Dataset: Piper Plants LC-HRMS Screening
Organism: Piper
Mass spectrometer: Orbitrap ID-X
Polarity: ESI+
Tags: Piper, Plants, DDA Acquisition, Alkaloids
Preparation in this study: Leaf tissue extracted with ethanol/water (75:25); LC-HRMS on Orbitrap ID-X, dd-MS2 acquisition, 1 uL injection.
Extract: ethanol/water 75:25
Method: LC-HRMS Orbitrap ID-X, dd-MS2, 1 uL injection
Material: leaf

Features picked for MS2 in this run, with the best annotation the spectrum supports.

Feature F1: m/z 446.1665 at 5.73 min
69.033 301 C4H5O+
81.033 316 C5H5O+
85.028 999 C4H5O2+
87.008 284 C3H3O3+
97.028 390 C5H5O2+
99.044 257 C5H7O2+
109.028 454 C6H5O2+
127.039 559 C6H7O3+
159.029 349 C6H7O5+
181.086 993
Interpretation: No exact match. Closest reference: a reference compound, Cc1cc(OC2OC(COC(=O)CC(=O)O)C(O)C(O)C2O)c(C(C)C)cc1O ([M+NH4]+ 432.1864), shifted by +13.9793 (+O -H2). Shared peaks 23, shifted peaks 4. Ion C19H28NO11+, neutral C19H24O11. Most simply CH2 oxidized to a carbonyl, position undetermined. Treat the relationship as a lead only.

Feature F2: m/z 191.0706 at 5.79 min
55.934 190
79.054 188 C6H7+
103.054 226 C8H7+ (C3H4O3 lost)
105.070 444 C8H9+ (C3H2O3 lost)
116.966 446
118.041 290 C8H6O+•
132.057 194 C9H8O+•
133.065 999 C9H9O+ (C2H2O2 lost)
148.052 192 C9H8O2+•
163.075 190 C10H11O2+ (CO lost)
Interpretation: The ion is C11H11O3+.

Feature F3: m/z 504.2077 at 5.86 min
69.033 89 C4H5O+
81.033 67 C5H5O+
85.028 846 C4H5O2+
97.028 362 C5H5O2+
99.044 277 C5H7O2+
103.039 457 C4H7O3+
109.028 221 C6H5O2+
127.039 999 C6H7O3+
145.050 254 C6H9O4+
181.086 68 C10H13O3+
Interpretation: Likely formula C22H30O12 ([M+NH4]+, ion C22H34NO12+). Class: Saccharolipids.

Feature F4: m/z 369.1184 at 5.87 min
69.033 268 C4H5O+
91.054 60 C7H7+
97.028 15
119.049 279 C8H7O+
127.039 47 C6H7O3+
147.044 428 C9H7O2+
157.040 19
175.039 999 C10H7O3+
179.071 17
207.065 919 C11H11O4+
Interpretation: The ion is C17H21O9+. Class: Cinnamic acids and derivatives.

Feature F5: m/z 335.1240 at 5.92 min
69.070 999 C5H9+
97.065 138 C6H9O+
150.055 664 C8H8NO2+
166.050 217 C8H8NO3+
174.128 65 C12H16N+
176.034 74 C9H6NO3+
202.123 65 C13H16NO+
218.118 173 C13H16NO2+
228.102 96 C14H14NO2+
246.113 64
Interpretation: The ion is C16H19N2O6+.
